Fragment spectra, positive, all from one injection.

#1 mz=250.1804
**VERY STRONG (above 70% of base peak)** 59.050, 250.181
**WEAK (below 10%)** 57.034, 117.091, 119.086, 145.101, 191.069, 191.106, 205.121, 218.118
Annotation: Composition C15H24NO2+; not identified further. RT = 5.0 min.
Annotated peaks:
- 57.034 = C3H5O+
- 59.050 = C3H7O+
- 117.091 = C6H13O2+
- 119.086 = C9H11+
- 145.101 = C11H13+
- 250.181 = C15H24NO2+ precursor

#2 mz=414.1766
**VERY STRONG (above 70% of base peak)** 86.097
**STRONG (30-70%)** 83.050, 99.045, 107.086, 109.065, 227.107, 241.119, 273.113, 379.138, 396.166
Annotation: Composition C19H28NO9+; not identified further. RT = 5.1 min.
Annotated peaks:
- 83.050 = C5H7O+
- 99.045 = C5H7O2+
- 107.086 = C8H11+
- 109.065 = C7H9O+
- 227.107 = C15H15O2+
- 273.113 = C16H17O4+
- 396.166 = C19H26NO8+ (H2O lost)

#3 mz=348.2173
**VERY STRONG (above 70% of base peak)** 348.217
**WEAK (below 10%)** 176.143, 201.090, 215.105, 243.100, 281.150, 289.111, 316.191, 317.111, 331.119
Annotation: Composition C20H30NO4+; not identified further. RT = 5.1 min.
Annotated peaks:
- 176.143 = C12H18N+
- 316.191 = C19H26NO3+ (CH4O lost)
- 348.217 = C20H30NO4+ precursor

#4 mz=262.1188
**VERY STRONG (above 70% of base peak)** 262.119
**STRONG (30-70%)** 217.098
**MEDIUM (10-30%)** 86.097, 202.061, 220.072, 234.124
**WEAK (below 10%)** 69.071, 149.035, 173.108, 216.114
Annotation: Putatively Imazapyr (C13H15N3O3, [M+H]+): CC(C)C1(C)N=C(c2ncccc2C(=O)O)NC1=O. RT = 5.2 min.
Annotated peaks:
- 69.071 = C5H9+
- 86.097 = C5H12N+
- 149.035 = C7H5N2O2+
- 173.108 = C11H13N2+ (C2H3NO3 lost)
- 202.061 = C10H8N3O2+ (C3H8O lost)
- 216.114 = C12H14N3O+ (CH2O2 lost)
- 217.098 = C12H13N2O2+ (CH3NO lost)
- 220.072 = C10H10N3O3+ (C3H6 lost)
- 234.124 = C12H16N3O2+ (CO lost)
- 262.119 = C13H16N3O3+ precursor

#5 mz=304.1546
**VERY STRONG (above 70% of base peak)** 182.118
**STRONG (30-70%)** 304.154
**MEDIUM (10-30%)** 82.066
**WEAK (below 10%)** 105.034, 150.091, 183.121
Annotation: Level 2: Cocaine | C17H21NO4 | [M+H]+ | COC(=O)C1C(OC(=O)c2ccccc2)CC2CCC1N2C. Compound class: Benzenoids > Benzene and substituted derivatives. RT = 5.3 min.
Annotated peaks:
- 82.066 = C5H8N+
- 105.034 = C7H5O+ benzoyl
- 150.091 = C9H12NO+
- 182.118 = C10H16NO2+ (piece *C1CC2CCC(C1C(=O)OC)N2C)
- 304.154 = C17H22NO4+ precursor

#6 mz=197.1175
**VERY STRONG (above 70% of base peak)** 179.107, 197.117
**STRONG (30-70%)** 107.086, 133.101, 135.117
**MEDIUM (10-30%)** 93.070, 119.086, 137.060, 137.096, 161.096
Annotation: Level 2: Loliolide | C11H16O3 | [M+H]+ | CC1(C)CC(O)CC2(C)OC(=O)C=C12 Isomers are not excluded. Belongs to Organoheterocyclic compounds > Benzofurans. RT = 5.3 min.
Annotated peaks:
- 93.070 = C7H9+
- 107.086 = C8H11+ (C3H6O3 lost)
- 119.086 = C9H11+ (C2H6O3 lost)
- 135.117 = C10H15+ (CH2O3 lost)
- 137.060 = C8H9O2+ (C3H8O lost)
- 137.096 = C9H13O+ (C2H4O2 lost)
- 161.096 = C11H13O+ (2 H2O lost)
- 179.107 = C11H15O2+ (H2O lost)
- 197.117 = C11H17O3+ precursor

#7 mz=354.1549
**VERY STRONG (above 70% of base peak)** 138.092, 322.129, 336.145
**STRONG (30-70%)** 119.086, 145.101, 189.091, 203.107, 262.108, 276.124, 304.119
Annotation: Composition C17H24NO7+; not identified further. RT = 5.4 min.
Annotated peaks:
- 119.086 = C9H11+
- 138.092 = C8H12NO+
- 145.101 = C11H13+
- 189.091 = C12H13O2+
- 203.107 = C13H15O2+
- 262.108 = C14H16NO4+ (C3H8O3 lost)
- 276.124 = C15H18NO4+ (C2H6O3 lost)
- 304.119 = C16H18NO5+ (CH6O2 lost)
- 322.129 = C16H20NO6+ (CH4O lost)
- 336.145 = C17H22NO6+ (H2O lost)

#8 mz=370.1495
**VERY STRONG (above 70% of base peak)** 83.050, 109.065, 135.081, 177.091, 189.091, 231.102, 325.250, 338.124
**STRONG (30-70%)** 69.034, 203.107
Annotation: Composition C17H24NO8+; not identified further. RT = 5.5 min.
Annotated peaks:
- 69.034 = C4H5O+
- 83.050 = C5H7O+
- 109.065 = C7H9O+
- 135.081 = C9H11O+
- 177.091 = C11H13O2+
- 189.091 = C12H13O2+
- 203.107 = C13H15O2+
- 231.102 = C14H15O3+
- 338.124 = C16H20NO7+ (CH4O lost)

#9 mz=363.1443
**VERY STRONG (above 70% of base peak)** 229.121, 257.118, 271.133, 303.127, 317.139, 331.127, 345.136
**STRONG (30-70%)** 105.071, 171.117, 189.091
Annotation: Composition C19H23O7+; not identified further. RT = 5.5 min.
Annotated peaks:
- 105.071 = C8H9+
- 171.117 = C13H15+
- 257.118 = C16H17O3+
- 271.133 = C17H19O3+ (C2H4O4 lost)
- 317.139 = C18H21O5+ (CH2O2 lost)
- 345.136 = C19H21O6+ (H2O lost)

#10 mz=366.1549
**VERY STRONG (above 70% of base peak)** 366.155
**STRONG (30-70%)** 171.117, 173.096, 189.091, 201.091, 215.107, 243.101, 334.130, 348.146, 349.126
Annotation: Composition C18H24NO7+; not identified further. RT = 5.5 min.
Annotated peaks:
- 171.117 = C13H15+
- 173.096 = C12H13O+
- 189.091 = C12H13O2+
- 215.107 = C14H15O2+
- 334.130 = C17H20NO6+ (CH4O lost)
- 348.146 = C18H22NO6+ (H2O lost)
- 366.155 = C18H24NO7+ precursor

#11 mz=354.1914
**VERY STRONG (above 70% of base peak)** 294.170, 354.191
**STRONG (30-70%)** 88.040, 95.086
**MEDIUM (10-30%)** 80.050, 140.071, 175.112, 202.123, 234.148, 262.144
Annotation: C18H28NO6+; most likely C18H27NO6 as [M+H]+. No structure assigned. RT = 5.7 min.
Candidates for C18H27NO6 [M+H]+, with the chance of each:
- COC(=O)CC1C(C(C)=CC=CC(C)C(=O)OC)CNC1C(=O)OC (in silico), p=14%
- something else, p=86%
Annotated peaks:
- 80.050 = C5H6N+
- 88.040 = C3H6NO2+
- 95.086 = C7H11+
- 140.071 = C7H10NO2+
- 175.112 = C12H15O+
- 202.123 = C13H16NO+
- 262.144 = C15H20NO3+ (C3H8O3 lost)
- 294.170 = C16H24NO4+ (C2H4O2 lost)
- 354.191 = C18H28NO6+ precursor

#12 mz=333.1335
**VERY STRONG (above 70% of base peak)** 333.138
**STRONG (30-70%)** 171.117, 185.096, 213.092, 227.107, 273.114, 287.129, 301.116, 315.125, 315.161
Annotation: Composition C18H21O6+; not identified further. RT = 5.8 min.
Annotated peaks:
- 171.117 = C13H15+
- 185.096 = C13H13O+
- 213.092 = C14H13O2+
- 227.107 = C15H15O2+
- 287.129 = C17H19O4+ (CH2O2 lost)
- 315.125 = C18H19O5+ (H2O lost)
- 333.138 = C18H21O6+ precursor

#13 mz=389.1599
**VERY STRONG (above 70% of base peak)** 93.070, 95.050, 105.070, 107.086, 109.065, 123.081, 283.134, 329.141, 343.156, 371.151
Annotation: C21H25O7+; most likely C21H24O7 as [M+H]+. No structure assigned. RT = 5.8 min.
Annotated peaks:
- 93.070 = C7H9+
- 95.050 = C6H7O+
- 105.070 = C8H9+
- 107.086 = C8H11+
- 109.065 = C7H9O+
- 283.134 = C18H19O3+
- 329.141 = C19H21O5+ (C2H4O2 lost)
- 343.156 = C20H23O5+ (CH2O2 lost)
- 371.151 = C21H23O6+ (H2O lost)

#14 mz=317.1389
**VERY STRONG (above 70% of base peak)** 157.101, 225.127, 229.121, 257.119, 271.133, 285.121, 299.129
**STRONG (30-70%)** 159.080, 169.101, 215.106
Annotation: Composition C18H21O5+; not identified further. RT = 5.9 min.
Annotated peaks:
- 157.101 = C12H13+
- 159.080 = C11H11O+
- 225.127 = C16H17O+ (C2H4O4 lost)
- 257.119 = C16H17O3+ (C2H4O2 lost)
- 271.133 = C17H19O3+ (CH2O2 lost)
- 299.129 = C18H19O4+ (H2O lost)

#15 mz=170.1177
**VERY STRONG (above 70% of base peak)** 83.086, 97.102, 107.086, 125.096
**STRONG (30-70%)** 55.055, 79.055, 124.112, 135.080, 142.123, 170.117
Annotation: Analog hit: Azelaic acid | O=C(O)CCCCCCCC(=O)O | [M+H-H2O]+ | delta -0.9840 | +HN -O. Ion formula C9H16NO2+. The formula is firmer than the structure. RT = 6.0 min.
Annotated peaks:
- 55.055 = C4H7+
- 79.055 = C6H7+ (C3H9NO2 lost)
- 83.086 = C6H11+ (C3H5NO2 lost)
- 97.102 = C7H13+ (C2H3NO2 lost)
- 107.086 = C8H11+ (CH5NO2 lost)
- 124.112 = C8H14N+ (CH2O2 lost)
- 125.096 = C8H13O+ (CH3NO lost)
- 135.080 = C9H11O+ (H2O + NH3 lost)
- 170.117 = C9H16NO2+ precursor

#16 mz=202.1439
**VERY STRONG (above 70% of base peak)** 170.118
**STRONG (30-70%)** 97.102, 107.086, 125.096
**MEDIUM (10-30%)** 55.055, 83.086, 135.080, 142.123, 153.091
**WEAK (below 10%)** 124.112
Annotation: C10H20NO3+; most likely C10H19NO3 as [M+H]+. No structure assigned. Likely class: Fatty Acyls. RT = 6.0 min.
Candidates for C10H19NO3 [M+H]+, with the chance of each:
- methyl 9-amino-9-oxononanoate, COC(=O)CCCCCCCC(N)=O, p=42%
- 10-amino-10-oxodecanoic acid, NC(=O)CCCCCCCCC(=O)O, p=3%
- 8-amino-3,6-dimethyl-8-oxooctanoic acid, CC(CCC(C)CC(=O)O)CC(N)=O, p=3%
- something else, p=52%
Annotated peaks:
- 55.055 = C4H7+
- 83.086 = C6H11+
- 97.102 = C7H13+
- 107.086 = C8H11+ (C2H9NO3 lost)
- 124.112 = C8H14N+ (C2H6O3 lost)
- 125.096 = C8H13O+ (C2H7NO2 lost)
- 135.080 = C9H11O+ (CH9NO2 lost)
- 142.123 = C8H16NO+ (C2H4O2 lost)
- 153.091 = C9H13O2+ (CH7NO lost)
- 170.118 = C9H16NO2+ (CH4O lost)

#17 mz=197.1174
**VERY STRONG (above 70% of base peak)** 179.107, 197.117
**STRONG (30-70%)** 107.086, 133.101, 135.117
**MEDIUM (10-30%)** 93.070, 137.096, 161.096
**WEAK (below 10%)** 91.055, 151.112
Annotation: Neutral formula C11H16O3 ([M+H]+); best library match Loliolide, SMILES C1C(O)CC(C)(C)C2=CC(=O)OC12C. Class: Benzofurans. RT = 6.3 min.
Annotated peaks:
- 91.055 = C7H7+
- 93.070 = C7H9+
- 107.086 = C8H11+ (C3H6O3 lost)
- 135.117 = C10H15+ (CH2O3 lost)
- 137.096 = C9H13O+ (C2H4O2 lost)
- 151.112 = C10H15O+ (CH2O2 lost)
- 161.096 = C11H13O+ (2 H2O lost)
- 179.107 = C11H15O2+ (H2O lost)
- 197.117 = C11H17O3+ precursor

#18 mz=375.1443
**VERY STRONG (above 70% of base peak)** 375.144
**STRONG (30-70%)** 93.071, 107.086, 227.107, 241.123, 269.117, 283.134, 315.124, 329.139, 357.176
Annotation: C20H23O7+; most likely C20H22O7 as [M+H]+. No structure assigned. RT = 6.3 min.
Annotated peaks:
- 93.071 = C7H9+
- 107.086 = C8H11+
- 227.107 = C15H15O2+
- 241.123 = C16H17O2+
- 269.117 = C17H17O3+
- 283.134 = C18H19O3+ (C2H4O4 lost)
- 315.124 = C18H19O5+ (C2H4O2 lost)
- 329.139 = C19H21O5+ (CH2O2 lost)
- 375.144 = C20H23O7+ precursor

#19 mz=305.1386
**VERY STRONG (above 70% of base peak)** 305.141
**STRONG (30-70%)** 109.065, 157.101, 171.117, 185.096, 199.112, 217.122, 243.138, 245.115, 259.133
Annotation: Composition C17H21O5+; not identified further. RT = 6.3 min.
Annotated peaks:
- 109.065 = C7H9O+
- 157.101 = C12H13+
- 171.117 = C13H15+
- 185.096 = C13H13O+
- 199.112 = C14H15O+
- 243.138 = C16H19O2+ (CH2O3 lost)
- 305.141 = C17H21O5+ precursor

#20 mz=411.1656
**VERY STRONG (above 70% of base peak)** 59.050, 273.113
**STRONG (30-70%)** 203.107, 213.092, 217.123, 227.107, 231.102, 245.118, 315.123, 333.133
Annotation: C20H27O9+; most likely C20H26O9 as [M+H]+. No structure assigned. RT = 6.3 min.
Annotated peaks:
- 59.050 = C3H7O+
- 203.107 = C13H15O2+
- 213.092 = C14H13O2+
- 217.123 = C14H17O2+
- 227.107 = C15H15O2+
- 231.102 = C14H15O3+
- 245.118 = C15H17O3+
- 273.113 = C16H17O4+
- 315.123 = C18H19O5+ (C2H8O4 lost)
- 333.133 = C18H21O6+ (C2H6O3 lost)

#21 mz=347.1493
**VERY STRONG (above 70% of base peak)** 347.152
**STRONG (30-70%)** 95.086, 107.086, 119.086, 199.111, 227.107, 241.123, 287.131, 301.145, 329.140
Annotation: Composition C19H23O6+; not identified further. RT = 6.4 min.
Annotated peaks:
- 95.086 = C7H11+
- 107.086 = C8H11+
- 119.086 = C9H11+
- 227.107 = C15H15O2+
- 241.123 = C16H17O2+
- 301.145 = C18H21O4+ (CH2O2 lost)
- 329.140 = C19H21O5+ (H2O lost)
- 347.152 = C19H23O6+ precursor

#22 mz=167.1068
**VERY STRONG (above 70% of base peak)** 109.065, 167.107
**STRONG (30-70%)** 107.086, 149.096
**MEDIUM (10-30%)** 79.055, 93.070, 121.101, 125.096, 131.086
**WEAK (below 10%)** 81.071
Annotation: Composition C10H15O2+; not identified further. RT = 6.4 min.
Annotated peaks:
- 79.055 = C6H7+ (C4H8O2 lost)
- 81.071 = C6H9+ (C4H6O2 lost)
- 93.070 = C7H9+ (C3H6O2 lost)
- 107.086 = C8H11+ (C2H4O2 lost)
- 109.065 = C7H9O+ (C3H6O lost)
- 125.096 = C8H13O+ (C2H2O lost)
- 131.086 = C10H11+ (2 H2O lost)
- 149.096 = C10H13O+ (H2O lost)
- 167.107 = C10H15O2+ precursor

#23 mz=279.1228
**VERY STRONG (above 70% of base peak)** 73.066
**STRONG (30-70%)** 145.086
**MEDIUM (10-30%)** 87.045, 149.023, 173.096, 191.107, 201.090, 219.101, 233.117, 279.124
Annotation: C15H19O5+; most likely C15H18O5 as [M+H]+. No structure assigned. RT = 6.5 min.
Annotated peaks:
- 73.066 = C4H9O+
- 87.045 = C4H7O2+
- 145.086 = C7H13O3+
- 149.023 = C8H5O3+
- 173.096 = C12H13O+
- 191.107 = C12H15O2+ (C3H4O3 lost)
- 279.124 = C15H19O5+ precursor

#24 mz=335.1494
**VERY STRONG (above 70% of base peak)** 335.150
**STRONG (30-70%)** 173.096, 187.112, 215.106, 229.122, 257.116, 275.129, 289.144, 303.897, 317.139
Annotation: Composition C18H23O6+; not identified further. RT = 6.6 min.
Annotated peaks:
- 173.096 = C12H13O+
- 187.112 = C13H15O+
- 229.122 = C15H17O2+
- 275.129 = C16H19O4+ (C2H4O2 lost)
- 289.144 = C17H21O4+ (CH2O2 lost)
- 317.139 = C18H21O5+ (H2O lost)
- 335.150 = C18H23O6+ precursor

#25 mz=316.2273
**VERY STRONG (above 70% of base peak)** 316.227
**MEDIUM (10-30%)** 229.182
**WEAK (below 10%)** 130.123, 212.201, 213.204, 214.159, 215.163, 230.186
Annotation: Composition C20H30NO2+; not identified further. RT = 6.6 min.
Annotated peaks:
- 130.123 = C7H16NO+
- 212.201 = C13H26NO+
- 229.182 = C16H23N+•
- 316.227 = C20H30NO2+ precursor

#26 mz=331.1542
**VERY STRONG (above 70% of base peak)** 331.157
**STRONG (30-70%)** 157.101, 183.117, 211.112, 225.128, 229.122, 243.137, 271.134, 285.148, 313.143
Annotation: Composition C19H23O5+; not identified further. RT = 6.7 min.
Annotated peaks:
- 157.101 = C12H13+
- 183.117 = C14H15+
- 211.112 = C15H15O+
- 225.128 = C16H17O+
- 229.122 = C15H17O2+
- 271.134 = C17H19O3+ (C2H4O2 lost)
- 285.148 = C18H21O3+ (CH2O2 lost)
- 331.157 = C19H23O5+ precursor

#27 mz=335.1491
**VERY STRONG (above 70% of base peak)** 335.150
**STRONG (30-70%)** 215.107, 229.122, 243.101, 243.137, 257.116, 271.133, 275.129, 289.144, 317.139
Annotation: Composition C18H23O6+; not identified further. RT = 6.7 min.
Annotated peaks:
- 215.107 = C14H15O2+
- 229.122 = C15H17O2+
- 271.133 = C17H19O3+ (CH2O2 + H2O lost)
- 275.129 = C16H19O4+ (C2H4O2 lost)
- 289.144 = C17H21O4+ (CH2O2 lost)
- 317.139 = C18H21O5+ (H2O lost)
- 335.150 = C18H23O6+ precursor

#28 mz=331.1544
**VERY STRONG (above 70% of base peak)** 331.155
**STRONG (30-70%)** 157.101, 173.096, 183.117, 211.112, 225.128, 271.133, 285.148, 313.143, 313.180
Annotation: Composition C19H23O5+; not identified further. RT = 6.9 min.
Annotated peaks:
- 157.101 = C12H13+
- 173.096 = C12H13O+
- 183.117 = C14H15+
- 211.112 = C15H15O+
- 225.128 = C16H17O+
- 271.133 = C17H19O3+ (C2H4O2 lost)
- 285.148 = C18H21O3+ (CH2O2 lost)
- 331.155 = C19H23O5+ precursor

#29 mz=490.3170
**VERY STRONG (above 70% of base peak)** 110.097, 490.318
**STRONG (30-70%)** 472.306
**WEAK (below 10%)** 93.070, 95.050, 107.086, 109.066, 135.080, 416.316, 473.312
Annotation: Composition C28H44NO6+; not identified further. RT = 6.9 min.
Annotated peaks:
- 93.070 = C7H9+
- 95.050 = C6H7O+
- 107.086 = C8H11+
- 109.066 = C7H9O+
- 110.097 = C7H12N+
- 135.080 = C9H11O+
- 416.316 = C26H42NO3+ (C2H2O3 lost)
- 472.306 = C28H42NO5+ (H2O lost)
- 490.318 = C28H44NO6+ precursor

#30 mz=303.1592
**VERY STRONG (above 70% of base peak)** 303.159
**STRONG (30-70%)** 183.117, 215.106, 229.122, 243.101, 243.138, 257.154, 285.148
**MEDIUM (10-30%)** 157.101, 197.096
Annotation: Composition C18H23O4+; not identified further. RT = 7.0 min.
Annotated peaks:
- 157.101 = C12H13+
- 183.117 = C14H15+
- 197.096 = C14H13O+
- 229.122 = C15H17O2+ (C3H6O2 lost)
- 243.138 = C16H19O2+ (C2H4O2 lost)
- 257.154 = C17H21O2+ (CH2O2 lost)
- 303.159 = C18H23O4+ precursor

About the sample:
Source given for the study: environmental samples
Preparation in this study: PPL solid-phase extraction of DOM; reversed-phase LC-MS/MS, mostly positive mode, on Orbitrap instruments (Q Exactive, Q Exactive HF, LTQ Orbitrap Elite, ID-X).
Sample metadata: extract: PPL solid-phase extraction; method: laboratory 12; material: algae extract 15% in marine DOM
Project: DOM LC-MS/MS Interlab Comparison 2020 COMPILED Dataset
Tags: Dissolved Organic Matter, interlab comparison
